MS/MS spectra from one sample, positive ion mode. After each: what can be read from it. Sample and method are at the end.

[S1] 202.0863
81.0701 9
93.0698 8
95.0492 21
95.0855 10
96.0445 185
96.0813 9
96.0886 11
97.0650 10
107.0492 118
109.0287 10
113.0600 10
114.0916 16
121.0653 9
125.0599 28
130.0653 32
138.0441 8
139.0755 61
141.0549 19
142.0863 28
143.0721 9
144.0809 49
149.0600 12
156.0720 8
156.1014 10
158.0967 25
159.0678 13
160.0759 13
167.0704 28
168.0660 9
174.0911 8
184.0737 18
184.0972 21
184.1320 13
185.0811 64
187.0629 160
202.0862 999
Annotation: Ion formula C12H12NO2+; adduct and structure open. Eluted at 2.7 min.
Assigned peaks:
202.0862 precursor
187.0629 C11H9NO2+•
174.0911 C11H12NO+ (CO lost)
160.0759 C10H10NO+ (C2H2O lost)
158.0967 C11H12N+ (CO2 lost)
149.0600 C9H9O2+ (C3H3N lost)
144.0809 C10H10N+ (C2H2O2 lost)
130.0653 C9H8N+ (C3H4O2 lost)
125.0599 C7H9O2+ (C5H3N lost)
121.0653 C8H9O+ (C4H3NO lost)
113.0600 C6H9O2+ (C6H3N lost)
109.0287 C6H5O2+ (C6H7N lost)
107.0492 C7H7O+ (C5H5NO lost)
97.0650 C6H9O+
96.0445 C5H6NO+
95.0492 C6H7O+
93.0698 C7H9+
81.0701 C6H9+

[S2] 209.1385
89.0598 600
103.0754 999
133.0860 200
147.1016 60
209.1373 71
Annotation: Ion formula C9H21O5+; adduct and structure open. Eluted at 2.7 min.
Assigned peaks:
209.1373 precursor
147.1016 C7H15O3+ (C2H6O2 lost)
133.0860 C6H13O3+ (C3H8O2 lost)
103.0754 C5H11O2+
89.0598 C4H9O2+

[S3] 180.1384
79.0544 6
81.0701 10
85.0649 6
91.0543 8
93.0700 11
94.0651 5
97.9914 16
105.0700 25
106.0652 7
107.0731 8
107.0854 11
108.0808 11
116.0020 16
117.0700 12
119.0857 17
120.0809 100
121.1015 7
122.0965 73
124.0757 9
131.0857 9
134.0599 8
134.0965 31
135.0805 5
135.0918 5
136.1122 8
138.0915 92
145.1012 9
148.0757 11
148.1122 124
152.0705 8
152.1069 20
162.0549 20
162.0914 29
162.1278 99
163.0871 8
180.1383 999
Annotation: Ion formula C11H18NO+; adduct and structure open. Eluted at 2.6 min.
Assigned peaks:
180.1383 precursor
162.1278 C11H16N+ (H2O lost)
152.1069 C9H14NO+ (C2H4 lost)
148.1122 C10H14N+ (CH4O lost)
145.1012 C11H13+ (H2O + NH3 lost)
138.0915 C8H12NO+ (C3H6 lost)
136.1122 C9H14N+ (C2H4O lost)
135.0805 C9H11O+ (C2H7N lost)
134.0965 C9H12N+ (C2H6O lost)
131.0857 C10H11+ (CH7NO lost)
124.0757 C7H10NO+ (C4H8 lost)
122.0965 C8H12N+ (C3H6O lost)
120.0809 C8H10N+ (C3H8O lost)
119.0857 C9H11+ (C2H7NO lost)
117.0700 C9H9+ (C2H9NO lost)
108.0808 C7H10N+ (C4H8O lost)
107.0854 C8H11+ (C3H7NO lost)
106.0652 C7H8N+ (C4H10O lost)
105.0700 C8H9+ (C3H9NO lost)
94.0651 C6H8N+ (C5H10O lost)
93.0700 C7H9+ (C4H9NO lost)
91.0543 C7H7+ (C4H11NO lost)
85.0649 C5H9O+ (C6H9N lost)
81.0701 C6H9+ (C5H9NO lost)
79.0544 C6H7+

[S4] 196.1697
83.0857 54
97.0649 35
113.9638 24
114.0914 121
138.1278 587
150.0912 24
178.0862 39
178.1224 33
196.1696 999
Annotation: Ion formula C12H22NO+; adduct and structure open. Eluted at 2.7 min.
Assigned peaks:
196.1696 precursor
138.1278 C9H16N+ (C3H6O lost)
114.0914 C6H12NO+ (C6H10 lost)
97.0649 C6H9O+ (C6H13N lost)
83.0857 C6H11+

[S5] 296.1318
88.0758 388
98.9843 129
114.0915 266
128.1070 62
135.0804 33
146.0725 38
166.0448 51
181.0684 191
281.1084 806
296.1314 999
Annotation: Likely formula C15H21NO3S ([M+H]+, ion C15H22NO3S+). Class: Benzene and substituted derivatives. Eluted at 2.6 min.
Assigned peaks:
296.1314 precursor
281.1084 C14H19NO3S+•
181.0684 C10H13OS+
135.0804 C9H11O+
128.1070 C7H14NO+
114.0915 C6H12NO+
88.0758 C4H10NO+
Candidates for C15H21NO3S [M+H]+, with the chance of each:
22% CS(=O)c1ccc(C(=O)C(C)(C)N2CCOCC2)cc1 (in silico)
78% other

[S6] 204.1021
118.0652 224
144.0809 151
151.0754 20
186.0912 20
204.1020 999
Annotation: Ion formula C12H14NO2+; adduct and structure open. Eluted at 2.6 min.
Assigned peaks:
204.1020 precursor
186.0912 C12H12NO+ (H2O lost)
151.0754 C9H11O2+ (C3H3N lost)
144.0809 C10H10N+ (C2H4O2 lost)
118.0652 C8H8N+ (C4H6O2 lost)

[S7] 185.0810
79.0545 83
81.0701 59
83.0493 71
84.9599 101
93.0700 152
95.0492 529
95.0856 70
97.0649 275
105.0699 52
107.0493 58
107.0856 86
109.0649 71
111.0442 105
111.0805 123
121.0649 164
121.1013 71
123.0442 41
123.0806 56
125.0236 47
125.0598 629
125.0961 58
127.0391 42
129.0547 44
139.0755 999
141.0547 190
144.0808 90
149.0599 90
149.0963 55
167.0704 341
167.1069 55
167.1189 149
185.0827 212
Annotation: Ion formula C9H13O4+; adduct and structure open. Eluted at 2.7 min.
Assigned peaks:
185.0827 precursor
167.0704 C9H11O3+ (H2O lost)
149.0599 C9H9O2+ (2 H2O lost)
141.0547 C7H9O3+ (C2H4O lost)
139.0755 C8H11O2+ (CH2O2 lost)
129.0547 C6H9O3+ (C3H4O lost)
127.0391 C6H7O3+ (C3H6O lost)
125.0598 C7H9O2+ (C2H4O2 lost)
125.0236 C6H5O3+ (C3H8O lost)
123.0806 C8H11O+ (CH2O3 lost)
123.0442 C7H7O2+ (C2H6O2 lost)
121.0649 C8H9O+ (CH2O2 + H2O lost)
111.0805 C7H11O+ (C2H2O3 lost)
111.0442 C6H7O2+ (C3H6O2 lost)
109.0649 C7H9O+ (C2H4O3 lost)
107.0856 C8H11+ (CH2O4 lost)
107.0493 C7H7O+ (C2H6O3 lost)
105.0699 C8H9+ (CH4O4 lost)
97.0649 C6H9O+ (C3H4O3 lost)
95.0856 C7H11+ (C2H2O4 lost)
95.0492 C6H7O+ (C3H6O3 lost)
93.0700 C7H9+ (C2H4O4 lost)
83.0493 C5H7O+
81.0701 C6H9+
79.0545 C6H7+

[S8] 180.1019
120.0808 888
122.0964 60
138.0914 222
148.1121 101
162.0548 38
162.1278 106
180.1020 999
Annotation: Ion formula C10H14NO2+; adduct and structure open. Eluted at 2.4 min.
Assigned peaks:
180.1020 precursor
138.0914 C8H12NO+ (C2H2O lost)
122.0964 C8H12N+ (C2H2O2 lost)
120.0808 C8H10N+ (C2H4O2 lost)

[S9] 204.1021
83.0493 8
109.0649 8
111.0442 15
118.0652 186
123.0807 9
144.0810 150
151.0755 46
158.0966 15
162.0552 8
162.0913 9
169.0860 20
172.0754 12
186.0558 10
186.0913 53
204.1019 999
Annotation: Ion formula C12H14NO2+; adduct and structure open. Eluted at 2.5 min.
Assigned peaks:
204.1019 precursor
186.0913 C12H12NO+ (H2O lost)
172.0754 C11H10NO+ (CH4O lost)
162.0913 C10H12NO+ (C2H2O lost)
162.0552 C9H8NO2+ (C3H6 lost)
158.0966 C11H12N+ (CH2O2 lost)
151.0755 C9H11O2+ (C3H3N lost)
144.0810 C10H10N+ (C2H4O2 lost)
123.0807 C8H11O+ (C4H3NO lost)
118.0652 C8H8N+ (C4H6O2 lost)
111.0442 C6H7O2+ (C6H7N lost)
109.0649 C7H9O+ (C5H5NO lost)
83.0493 C5H7O+

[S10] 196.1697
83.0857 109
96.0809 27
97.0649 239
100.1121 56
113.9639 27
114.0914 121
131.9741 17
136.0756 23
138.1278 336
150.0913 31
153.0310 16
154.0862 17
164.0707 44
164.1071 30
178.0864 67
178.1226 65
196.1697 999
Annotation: Ion formula C12H22NO+; adduct and structure open. Eluted at 2.5 min.
Assigned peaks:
196.1697 precursor
138.1278 C9H16N+ (C3H6O lost)
114.0914 C6H12NO+ (C6H10 lost)
100.1121 C6H14N+ (C6H8O lost)
97.0649 C6H9O+ (C6H13N lost)
96.0809 C6H10N+
83.0857 C6H11+

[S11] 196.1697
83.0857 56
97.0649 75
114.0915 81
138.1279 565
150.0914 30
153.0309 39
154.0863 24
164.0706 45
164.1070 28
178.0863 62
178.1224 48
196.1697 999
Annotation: Ion formula C12H22NO+; adduct and structure open. Eluted at 2.6 min.
Assigned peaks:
196.1697 precursor
138.1279 C9H16N+ (C3H6O lost)
114.0915 C6H12NO+ (C6H10 lost)
97.0649 C6H9O+ (C6H13N lost)
83.0857 C6H11+

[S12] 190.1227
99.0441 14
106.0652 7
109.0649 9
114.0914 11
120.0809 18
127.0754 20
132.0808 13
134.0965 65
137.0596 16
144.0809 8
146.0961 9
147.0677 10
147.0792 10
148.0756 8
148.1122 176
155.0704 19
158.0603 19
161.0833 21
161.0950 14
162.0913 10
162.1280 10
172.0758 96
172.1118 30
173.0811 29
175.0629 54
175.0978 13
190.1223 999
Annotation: Ion formula C12H16NO+; adduct and structure open. Eluted at 2.6 min.
Assigned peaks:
190.1223 precursor
172.1118 C12H14N+ (H2O lost)
162.1280 C11H16N+ (CO lost)
162.0913 C10H12NO+ (C2H4 lost)
161.0833 C10H11NO+•
148.1122 C10H14N+ (C2H2O lost)
148.0756 C9H10NO+ (C3H6 lost)
146.0961 C10H12N+ (C2H4O lost)
144.0809 C10H10N+ (C2H6O lost)
134.0965 C9H12N+ (C3H4O lost)
132.0808 C9H10N+ (C3H6O lost)
120.0809 C8H10N+ (C4H6O lost)
114.0914 C6H12NO+ (C6H4 lost)
109.0649 C7H9O+ (C5H7N lost)
106.0652 C7H8N+ (C5H8O lost)

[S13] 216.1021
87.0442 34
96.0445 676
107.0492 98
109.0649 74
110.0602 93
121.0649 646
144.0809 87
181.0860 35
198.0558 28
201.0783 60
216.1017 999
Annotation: Ion formula C13H14NO2+; adduct and structure open. Eluted at 2.6 min.
Assigned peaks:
216.1017 precursor
144.0809 C10H10N+ (C3H4O2 lost)
121.0649 C8H9O+ (C5H5NO lost)
110.0602 C6H8NO+
109.0649 C7H9O+
107.0492 C7H7O+
96.0445 C5H6NO+
87.0442 C4H7O2+

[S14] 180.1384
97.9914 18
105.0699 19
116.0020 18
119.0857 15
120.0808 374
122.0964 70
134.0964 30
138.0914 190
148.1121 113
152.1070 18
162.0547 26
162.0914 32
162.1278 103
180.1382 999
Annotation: Ion formula C11H18NO+; adduct and structure open. Possibly formed in the source. Eluted at 2.5 min.
Assigned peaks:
180.1382 precursor
162.1278 C11H16N+ (H2O lost)
152.1070 C9H14NO+ (C2H4 lost)
148.1121 C10H14N+ (CH4O lost)
138.0914 C8H12NO+ (C3H6 lost)
134.0964 C9H12N+ (C2H6O lost)
122.0964 C8H12N+ (C3H6O lost)
120.0808 C8H10N+ (C3H8O lost)
119.0857 C9H11+ (C2H7NO lost)
105.0699 C8H9+ (C3H9NO lost)

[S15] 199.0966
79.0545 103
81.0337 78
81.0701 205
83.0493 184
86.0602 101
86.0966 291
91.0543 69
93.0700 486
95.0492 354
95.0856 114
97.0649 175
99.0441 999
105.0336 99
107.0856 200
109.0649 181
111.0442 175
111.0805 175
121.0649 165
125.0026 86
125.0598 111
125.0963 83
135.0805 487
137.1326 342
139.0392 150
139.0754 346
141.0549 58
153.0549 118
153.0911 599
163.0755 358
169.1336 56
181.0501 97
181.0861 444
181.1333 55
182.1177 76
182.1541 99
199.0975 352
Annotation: Ion C10H15O4+; neutral C10H14O4, RDBE 4; structure open. Eluted at 2.7 min.
Assigned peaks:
199.0975 precursor
181.0861 C10H13O3+ (H2O lost)
163.0755 C10H11O2+ (2 H2O lost)
153.0911 C9H13O2+ (CH2O2 lost)
153.0549 C8H9O3+ (C2H6O lost)
141.0549 C7H9O3+ (C3H6O lost)
139.0754 C8H11O2+ (C2H4O2 lost)
139.0392 C7H7O3+ (C3H8O lost)
135.0805 C9H11O+ (CH2O2 + H2O lost)
125.0963 C8H13O+ (C2H2O3 lost)
125.0598 C7H9O2+ (C3H6O2 lost)
121.0649 C8H9O+ (C2H6O3 lost)
111.0805 C7H11O+ (C3H4O3 lost)
111.0442 C6H7O2+ (C4H8O2 lost)
109.0649 C7H9O+ (C3H6O3 lost)
107.0856 C8H11+ (C2H4O4 lost)
105.0336 C7H5O+ (C3H10O3 lost)
99.0441 C5H7O2+
97.0649 C6H9O+
95.0856 C7H11+
95.0492 C6H7O+
93.0700 C7H9+
91.0543 C7H7+
83.0493 C5H7O+
81.0701 C6H9+
81.0337 C5H5O+
79.0545 C6H7+

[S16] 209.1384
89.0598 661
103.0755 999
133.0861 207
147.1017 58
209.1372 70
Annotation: Ion formula C9H21O5+; adduct and structure open. Class: Organooxygen compounds. Eluted at 2.6 min.
Assigned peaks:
209.1372 precursor
147.1017 C7H15O3+ (C2H6O2 lost)
133.0861 C6H13O3+ (C3H8O2 lost)
103.0755 C5H11O2+
89.0598 C4H9O2+

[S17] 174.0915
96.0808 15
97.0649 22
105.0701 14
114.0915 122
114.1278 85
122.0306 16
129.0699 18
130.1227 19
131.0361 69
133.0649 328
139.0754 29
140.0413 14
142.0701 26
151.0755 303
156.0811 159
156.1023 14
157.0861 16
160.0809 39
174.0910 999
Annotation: Ion formula C11H12NO+; adduct and structure open. Eluted at 2.6 min.
Assigned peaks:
174.0910 precursor
156.0811 C11H10N+ (H2O lost)
133.0649 C9H9O+ (C2H3N lost)
131.0361 C8H5NO+•
129.0699 C10H9+ (CH3NO lost)
105.0701 C8H9+ (C3H3NO lost)
97.0649 C6H9O+ (C5H3N lost)

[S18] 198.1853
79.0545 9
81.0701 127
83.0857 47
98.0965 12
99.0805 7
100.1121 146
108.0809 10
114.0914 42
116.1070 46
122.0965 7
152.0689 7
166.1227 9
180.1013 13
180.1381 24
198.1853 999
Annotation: Likely formula C12H23NO ([M+H]+, ion C12H24NO+). Eluted at 2.5 min.
Assigned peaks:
198.1853 precursor
116.1070 C6H14NO+ (C6H10 lost)
114.0914 C6H12NO+ (C6H12 lost)
108.0809 C7H10N+ (C5H14O lost)
100.1121 C6H14N+ (C6H10O lost)
99.0805 C6H11O+ (C6H13N lost)
98.0965 C6H12N+
83.0857 C6H11+
81.0701 C6H9+
79.0545 C6H7+

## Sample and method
Source given for the study: environmental samples
MS platform: Q Exactive
This injection: material: aerosol filter extract
Title: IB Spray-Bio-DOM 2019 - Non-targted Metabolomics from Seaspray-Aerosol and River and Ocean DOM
